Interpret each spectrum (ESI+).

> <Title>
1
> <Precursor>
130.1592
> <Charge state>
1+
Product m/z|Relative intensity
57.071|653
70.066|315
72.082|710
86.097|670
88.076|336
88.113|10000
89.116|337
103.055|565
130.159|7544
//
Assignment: Composition C8H20N+; not identified further. Class: Organonitrogen compounds. Possibly formed in the source. Estimated probability 1.00. Observed at 15.6 min. Energy setting: 55.
Peak formulas, by exact mass: 57.071 C4H9+ (C4H11N lost); 72.082 C4H10N+ (C4H10 lost); 86.097 C5H12N+ (C3H8 lost); 88.113 C5H14N+ (C3H6 lost); 130.159 C8H20N+ (precursor)

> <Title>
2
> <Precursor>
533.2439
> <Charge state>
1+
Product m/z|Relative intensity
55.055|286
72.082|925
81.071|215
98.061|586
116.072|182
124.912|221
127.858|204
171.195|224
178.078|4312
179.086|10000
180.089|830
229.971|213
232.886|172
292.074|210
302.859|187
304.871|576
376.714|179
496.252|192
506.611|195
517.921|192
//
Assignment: Likely formula C34H32N2O4 ([M+H]+, ion C34H33N2O4+). Estimated probability 0.92. Observed at 15.6 min. Energy setting: 55.
Ranked candidates for C34H32N2O4 [M+H]+: O=C(NCCCCNC(=O)OCC1c2ccccc2-c2ccccc21)OCC1c2ccccc2-c2ccccc21 (in silico), p=0.23; something else, p=0.77
Peak formulas, by exact mass: 72.082 C4H10N+; 98.061 C5H8NO+; 178.078 C14H10+•; 179.086 C14H11+

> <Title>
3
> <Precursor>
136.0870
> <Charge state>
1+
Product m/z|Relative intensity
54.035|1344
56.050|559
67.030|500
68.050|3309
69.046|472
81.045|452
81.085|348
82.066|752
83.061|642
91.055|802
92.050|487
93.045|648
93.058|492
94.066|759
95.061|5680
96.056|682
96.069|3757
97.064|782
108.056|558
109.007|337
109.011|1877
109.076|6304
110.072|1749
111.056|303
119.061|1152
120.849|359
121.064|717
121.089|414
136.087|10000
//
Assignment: Composition C7H10N3+; not identified further. Estimated probability 1.00. Observed at 15.6 min. Energy setting: 55.
Peak formulas, by exact mass: 54.035 C3H4N+ (C4H6N2 lost); 56.050 C3H6N+ (C4H4N2 lost); 67.030 C3H3N2+ (C4H7N lost); 68.050 C4H6N+ (C3H4N2 lost); 69.046 C3H5N2+ (C4H5N lost); 81.045 C4H5N2+ (C3H5N lost); 82.066 C5H8N+ (C2H2N2 lost); 83.061 C4H7N2+ (C3H3N lost); 92.050 C6H6N+ (CH4N2 lost); 93.045 C5H5N2+ (C2H5N lost); 94.066 C6H8N+ (CH2N2 lost); 95.061 C5H7N2+ (C2H3N lost); 96.056 C4H6N3+ (C3H4 lost); 108.056 C5H6N3+ (C2H4 lost); 109.076 C6H9N2+ (HCN lost); 110.072 C5H8N3+ (C2H2 lost); 119.061 C7H7N2+ (NH3 lost); 121.064 C6H7N3+•; 136.087 C7H10N3+ (precursor)

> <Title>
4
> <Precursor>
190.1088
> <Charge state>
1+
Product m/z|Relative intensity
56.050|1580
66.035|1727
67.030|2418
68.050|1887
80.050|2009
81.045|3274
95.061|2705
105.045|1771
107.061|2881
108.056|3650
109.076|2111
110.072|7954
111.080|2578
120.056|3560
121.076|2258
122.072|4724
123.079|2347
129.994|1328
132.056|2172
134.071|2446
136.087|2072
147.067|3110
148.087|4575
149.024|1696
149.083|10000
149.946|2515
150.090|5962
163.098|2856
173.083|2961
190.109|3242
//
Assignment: Composition C9H12N5+; not identified further. Estimated probability 0.97. Observed at 15.6 min. Energy setting: 55.
Peak formulas, by exact mass: 56.050 C3H6N+; 66.035 C4H4N+; 67.030 C3H3N2+; 68.050 C4H6N+; 80.050 C5H6N+; 81.045 C4H5N2+; 95.061 C5H7N2+ (C4H5N3 lost); 105.045 C6H5N2+ (C3H7N3 lost); 107.061 C6H7N2+ (C3H5N3 lost); 108.056 C5H6N3+ (C4H6N2 lost); 109.076 C6H9N2+ (C3H3N3 lost); 110.072 C5H8N3+ (C4H4N2 lost); 120.056 C6H6N3+ (C3H6N2 lost); 121.076 C7H9N2+ (C2H3N3 lost); 122.072 C6H8N3+ (C3H4N2 lost); 123.079 C6H9N3+•; 132.056 C7H6N3+ (C2H6N2 lost); 134.071 C7H8N3+ (C2H4N2 lost); 136.087 C7H10N3+ (C2H2N2 lost); 147.067 C7H7N4+ (C2H5N lost); 148.087 C8H10N3+ (CH2N2 lost); 149.083 C7H9N4+ (C2H3N lost); 150.090 C7H10N4+•; 163.098 C8H11N4+ (HCN lost); 173.083 C9H9N4+ (NH3 lost); 190.109 C9H12N5+ (precursor)

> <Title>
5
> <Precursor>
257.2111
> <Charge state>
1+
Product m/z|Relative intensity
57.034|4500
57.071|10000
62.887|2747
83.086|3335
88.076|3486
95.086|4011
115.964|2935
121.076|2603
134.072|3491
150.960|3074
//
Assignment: Composition C15H29O3+; not identified further. Estimated probability 0.96. Observed at 15.7 min. Energy setting: 55.
Ranked candidates for C15H28O3 [M+H]+: FINO2, CC1(CCO)CC2(CCC(C(C)(C)C)CC2)OO1, p=0.10; oxiran-2-ylmethyl dodecanoate, CCCCCCCCCCCC(=O)OCC1CO1, p=0.04; something else, p=0.86
Peak formulas, by exact mass: 57.034 C3H5O+; 57.071 C4H9+; 83.086 C6H11+; 95.086 C7H11+

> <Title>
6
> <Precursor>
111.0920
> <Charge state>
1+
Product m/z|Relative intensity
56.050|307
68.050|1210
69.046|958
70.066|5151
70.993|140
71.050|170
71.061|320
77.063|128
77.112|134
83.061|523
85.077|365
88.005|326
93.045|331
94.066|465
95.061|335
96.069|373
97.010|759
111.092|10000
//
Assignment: Composition C6H11N2+; not identified further. Estimated probability 1.00. Observed at 15.7 min. Energy setting: 55.
Peak formulas, by exact mass: 56.050 C3H6N+ (C3H5N lost); 68.050 C4H6N+ (C2H5N lost); 69.046 C3H5N2+ (C3H6 lost); 70.066 C4H8N+ (C2H3N lost); 71.061 C3H7N2+ (C3H4 lost); 83.061 C4H7N2+ (C2H4 lost); 85.077 C4H9N2+ (C2H2 lost); 94.066 C6H8N+ (NH3 lost); 95.061 C5H7N2+ (CH4 lost); 111.092 C6H11N2+ (precursor)

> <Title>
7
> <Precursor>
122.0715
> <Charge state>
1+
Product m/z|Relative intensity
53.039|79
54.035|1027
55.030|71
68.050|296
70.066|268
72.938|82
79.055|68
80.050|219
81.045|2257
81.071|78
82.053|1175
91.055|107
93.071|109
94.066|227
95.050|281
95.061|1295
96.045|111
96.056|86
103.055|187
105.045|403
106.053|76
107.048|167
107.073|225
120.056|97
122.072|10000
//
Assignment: Composition C6H8N3+; not identified further. Estimated probability 1.00. Observed at 15.7 min. Energy setting: 55.
Peak formulas, by exact mass: 54.035 C3H4N+ (C3H4N2 lost); 68.050 C4H6N+ (C2H2N2 lost); 80.050 C5H6N+ (CH2N2 lost); 81.045 C4H5N2+ (C2H3N lost); 95.061 C5H7N2+ (HCN lost); 105.045 C6H5N2+ (NH3 lost); 122.072 C6H8N3+ (precursor)

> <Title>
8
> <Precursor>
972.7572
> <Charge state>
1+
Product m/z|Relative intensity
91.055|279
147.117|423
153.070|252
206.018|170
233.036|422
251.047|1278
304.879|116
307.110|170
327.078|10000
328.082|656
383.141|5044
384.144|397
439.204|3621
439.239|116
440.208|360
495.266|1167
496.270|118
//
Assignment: Unassigned. Observed at 15.7 min. Energy setting: 55.

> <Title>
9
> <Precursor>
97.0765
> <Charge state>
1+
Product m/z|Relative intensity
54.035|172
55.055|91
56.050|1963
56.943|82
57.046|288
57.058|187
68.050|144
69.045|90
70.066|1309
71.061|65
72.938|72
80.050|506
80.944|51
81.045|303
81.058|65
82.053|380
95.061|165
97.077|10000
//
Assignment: Composition C5H9N2+; not identified further. Estimated probability 1.00. Observed at 15.7 min. Energy setting: 55.
Peak formulas, by exact mass: 54.035 C3H4N+ (C2H5N lost); 55.055 C4H7+ (CH2N2 lost); 56.050 C3H6N+ (C2H3N lost); 57.046 C2H5N2+ (C3H4 lost); 68.050 C4H6N+ (CH3N lost); 69.045 C3H5N2+ (C2H4 lost); 70.066 C4H8N+ (HCN lost); 80.050 C5H6N+ (NH3 lost); 81.045 C4H5N2+ (CH4 lost); 97.077 C5H9N2+ (precursor)

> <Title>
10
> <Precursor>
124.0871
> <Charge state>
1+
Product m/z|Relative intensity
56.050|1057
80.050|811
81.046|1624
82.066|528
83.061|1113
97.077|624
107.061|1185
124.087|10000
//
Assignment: Composition C6H10N3+; not identified further. Estimated probability 1.00. Observed at 15.7 min. Energy setting: 55.
Peak formulas, by exact mass: 56.050 C3H6N+ (C3H4N2 lost); 80.050 C5H6N+ (CH4N2 lost); 81.046 C4H5N2+ (C2H5N lost); 82.066 C5H8N+ (CH2N2 lost); 83.061 C4H7N2+ (C2H3N lost); 97.077 C5H9N2+ (HCN lost); 107.061 C6H7N2+ (NH3 lost); 124.087 C6H10N3+ (precursor)

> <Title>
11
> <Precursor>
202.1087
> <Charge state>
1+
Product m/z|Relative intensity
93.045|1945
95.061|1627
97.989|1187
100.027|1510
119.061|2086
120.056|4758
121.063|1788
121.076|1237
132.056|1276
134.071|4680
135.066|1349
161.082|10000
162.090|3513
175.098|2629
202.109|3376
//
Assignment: Composition C10H12N5+; not identified further. Estimated probability 0.99. Observed at 15.7 min. Energy setting: 55.
Peak formulas, by exact mass: 93.045 C5H5N2+; 95.061 C5H7N2+; 119.061 C7H7N2+ (C3H5N3 lost); 120.056 C6H6N3+ (C4H6N2 lost); 121.063 C6H7N3+•; 121.076 C7H9N2+ (C3H3N3 lost); 132.056 C7H6N3+ (C3H6N2 lost); 134.071 C7H8N3+ (C3H4N2 lost); 135.066 C6H7N4+ (C4H5N lost); 161.082 C8H9N4+ (C2H3N lost); 162.090 C8H10N4+•; 175.098 C9H11N4+ (HCN lost); 202.109 C10H12N5+ (precursor)

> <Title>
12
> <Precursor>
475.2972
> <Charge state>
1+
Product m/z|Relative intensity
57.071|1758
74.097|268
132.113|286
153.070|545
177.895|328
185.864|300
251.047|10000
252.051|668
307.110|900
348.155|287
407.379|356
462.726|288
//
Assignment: Likely formula C28H43O4P ([M+H]+, ion C28H44O4P+). Class: Organic phosphoric acids and derivatives. Estimated probability 0.98. Observed at 15.7 min. Energy setting: 55.
Ranked candidates for C28H43O4P [M+H]+: bis(2,4-ditert-butylphenyl) hydrogen phosphate, CC(C)(C)c1ccc(OP(=O)(O)Oc2ccc(C(C)(C)C)cc2C(C)(C)C)c(C(C)(C)C)c1, p=0.40; CC(C)(C)CC(C)(C)c1ccc(OP(=O)(O)Oc2ccc(C(C)(C)CC(C)(C)C)cc2)cc1, p=0.12; bis(2,6-ditert-butylphenyl) hydrogen phosphate, CC(C)(C)c1cccc(C(C)(C)C)c1OP(=O)(O)Oc1c(C(C)(C)C)cccc1C(C)(C)C, p=0.06; bis(4-tert-butylphenyl) 2-ethylhexyl phosphate, CCCCC(CC)COP(=O)(Oc1ccc(C(C)(C)C)cc1)Oc1ccc(C(C)(C)C)cc1, p=0.04; bis(3,5-ditert-butylphenyl) hydrogen phosphate, CC(C)(C)c1cc(OP(=O)(O)Oc2cc(C(C)(C)C)cc(C(C)(C)C)c2)cc(C(C)(C)C)c1, p=0.03; something else, p=0.35
Peak formulas, by exact mass: 57.071 C4H9+; 153.070 C12H9+; 251.047 C12H12O4P+; 307.110 C16H20O4P+

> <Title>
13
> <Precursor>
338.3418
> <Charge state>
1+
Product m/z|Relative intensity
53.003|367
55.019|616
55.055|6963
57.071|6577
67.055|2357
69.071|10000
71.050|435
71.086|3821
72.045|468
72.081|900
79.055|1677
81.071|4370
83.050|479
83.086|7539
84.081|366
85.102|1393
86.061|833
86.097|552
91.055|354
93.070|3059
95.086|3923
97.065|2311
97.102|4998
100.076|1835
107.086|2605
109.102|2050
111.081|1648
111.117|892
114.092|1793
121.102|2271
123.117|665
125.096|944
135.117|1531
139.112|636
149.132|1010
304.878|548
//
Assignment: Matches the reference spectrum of FA 22:1 amide: C22H43NO, ion [M+H]+. The chain is known only by its carbons and double bonds. Compound class: fatty acid amide. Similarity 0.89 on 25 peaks. Observed at 15.7 min. Energy setting: 55.
Peak formulas, by exact mass: 55.055 C4H7+; 57.071 C4H9+; 67.055 C5H7+; 69.071 C5H9+; 71.086 C5H11+; 81.071 C6H9+; 83.086 C6H11+; 85.102 C6H13+; 86.061 C4H8NO+; 93.070 C7H9+; 95.086 C7H11+; 97.065 C6H9O+; 97.102 C7H13+; 100.076 C5H10NO+; 107.086 C8H11+; 109.102 C8H13+; 111.081 C7H11O+; 111.117 C8H15+; 114.092 C6H12NO+; 121.102 C9H13+; 123.117 C9H15+; 125.096 C8H13O+; 135.117 C10H15+; 139.112 C9H15O+; 149.132 C11H17+

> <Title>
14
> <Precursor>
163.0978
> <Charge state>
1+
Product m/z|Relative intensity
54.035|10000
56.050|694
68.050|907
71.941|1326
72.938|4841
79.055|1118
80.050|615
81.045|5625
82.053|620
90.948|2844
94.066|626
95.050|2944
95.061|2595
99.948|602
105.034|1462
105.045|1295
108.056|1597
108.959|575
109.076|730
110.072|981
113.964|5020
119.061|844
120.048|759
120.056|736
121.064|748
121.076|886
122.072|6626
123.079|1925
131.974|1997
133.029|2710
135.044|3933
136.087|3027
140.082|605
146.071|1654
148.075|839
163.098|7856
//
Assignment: Composition C8H11N4+; not identified further. Estimated probability 0.99. Observed at 15.7 min. Energy setting: 55.
Peak formulas, by exact mass: 54.035 C3H4N+; 56.050 C3H6N+; 68.050 C4H6N+ (C4H5N3 lost); 79.055 C6H7+ (C2H4N4 lost); 80.050 C5H6N+ (C3H5N3 lost); 81.045 C4H5N2+ (C4H6N2 lost); 94.066 C6H8N+ (C2H3N3 lost); 95.061 C5H7N2+ (C3H4N2 lost); 105.045 C6H5N2+ (C2H6N2 lost); 108.056 C5H6N3+ (C3H5N lost); 109.076 C6H9N2+ (C2H2N2 lost); 110.072 C5H8N3+ (C3H3N lost); 119.061 C7H7N2+ (CH4N2 lost); 120.056 C6H6N3+ (C2H5N lost); 121.076 C7H9N2+ (CH2N2 lost); 122.072 C6H8N3+ (C2H3N lost); 123.079 C6H9N3+•; 136.087 C7H10N3+ (HCN lost); 146.071 C8H8N3+ (NH3 lost); 163.098 C8H11N4+ (precursor)

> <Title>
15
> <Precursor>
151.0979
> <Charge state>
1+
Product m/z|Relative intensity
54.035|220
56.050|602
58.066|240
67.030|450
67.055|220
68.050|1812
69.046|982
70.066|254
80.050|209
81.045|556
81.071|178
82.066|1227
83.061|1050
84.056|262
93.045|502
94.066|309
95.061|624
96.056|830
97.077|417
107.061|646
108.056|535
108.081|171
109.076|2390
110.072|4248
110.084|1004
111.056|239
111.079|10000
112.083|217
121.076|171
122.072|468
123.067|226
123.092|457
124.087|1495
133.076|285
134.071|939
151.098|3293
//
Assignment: Composition C7H11N4+; not identified further. Estimated probability 0.99. Observed at 15.7 min. Energy setting: 55.
Peak formulas, by exact mass: 56.050 C3H6N+ (C4H5N3 lost); 67.030 C3H3N2+ (C4H8N2 lost); 68.050 C4H6N+ (C3H5N3 lost); 69.046 C3H5N2+ (C4H6N2 lost); 81.045 C4H5N2+ (C3H6N2 lost); 82.066 C5H8N+ (C2H3N3 lost); 83.061 C4H7N2+ (C3H4N2 lost); 93.045 C5H5N2+ (C2H6N2 lost); 95.061 C5H7N2+ (C2H4N2 lost); 96.056 C4H6N3+ (C3H5N lost); 97.077 C5H9N2+ (C2H2N2 lost); 107.061 C6H7N2+ (CH4N2 lost); 108.056 C5H6N3+ (C2H5N lost); 109.076 C6H9N2+ (CH2N2 lost); 110.072 C5H8N3+ (C2H3N lost); 122.072 C6H8N3+ (CH3N lost); 124.087 C6H10N3+ (HCN lost); 134.071 C7H8N3+ (NH3 lost); 151.098 C7H11N4+ (precursor)

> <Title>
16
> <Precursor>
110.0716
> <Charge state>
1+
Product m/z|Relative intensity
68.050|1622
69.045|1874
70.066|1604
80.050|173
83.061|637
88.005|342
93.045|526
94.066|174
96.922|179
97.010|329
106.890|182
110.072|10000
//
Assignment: Composition C5H8N3+; not identified further. Estimated probability 1.00. Observed at 15.7 min. Energy setting: 55.
Peak formulas, by exact mass: 68.050 C4H6N+ (CH2N2 lost); 69.045 C3H5N2+ (C2H3N lost); 70.066 C4H8N+ (CN2 lost); 83.061 C4H7N2+ (HCN lost); 93.045 C5H5N2+ (NH3 lost); 110.072 C5H8N3+ (precursor)

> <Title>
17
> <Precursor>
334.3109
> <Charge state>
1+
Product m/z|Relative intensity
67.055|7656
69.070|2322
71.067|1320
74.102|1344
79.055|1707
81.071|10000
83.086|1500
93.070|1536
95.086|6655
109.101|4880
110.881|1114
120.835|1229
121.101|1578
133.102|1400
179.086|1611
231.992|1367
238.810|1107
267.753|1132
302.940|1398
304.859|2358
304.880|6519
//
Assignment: Composition C22H40NO+; not identified further. Estimated probability 1.00. Observed at 15.8 min. Energy setting: 55.
Peak formulas, by exact mass: 67.055 C5H7+; 69.070 C5H9+; 79.055 C6H7+; 81.071 C6H9+; 83.086 C6H11+; 93.070 C7H9+; 95.086 C7H11+; 109.101 C8H13+; 121.101 C9H13+; 133.102 C10H13+

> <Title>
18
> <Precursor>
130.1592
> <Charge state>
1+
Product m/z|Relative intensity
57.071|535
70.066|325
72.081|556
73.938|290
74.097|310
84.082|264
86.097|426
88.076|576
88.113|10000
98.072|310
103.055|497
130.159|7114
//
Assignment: Composition C8H20N+; not identified further. Class: Organonitrogen compounds. Possibly formed in the source. Estimated probability 1.00. Observed at 15.8 min. Energy setting: 55.
Peak formulas, by exact mass: 57.071 C4H9+ (C4H11N lost); 72.081 C4H10N+ (C4H10 lost); 86.097 C5H12N+ (C3H8 lost); 88.113 C5H14N+ (C3H6 lost); 130.159 C8H20N+ (precursor)

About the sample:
Sample origin: Bacteroides thetaiotaomicron
Acquired on: Thermo Q-Exactive HF
Study design: Stable isotope-resolved metabolomics of polyamine biosynthesis by gut microbes. Fecal microbes from healthy humans and mice, and single Bacteroides strains, were incubated anaerobically with 13C-labelled inulin. Human and mouse microbiomes are compared.
Sample: material: microbial cells; time: 24 h; treatment: 13C-labelled inulin tracer; method: Fmoc-derivatization-LC-HRMS; strain: ATCC 29148
Project: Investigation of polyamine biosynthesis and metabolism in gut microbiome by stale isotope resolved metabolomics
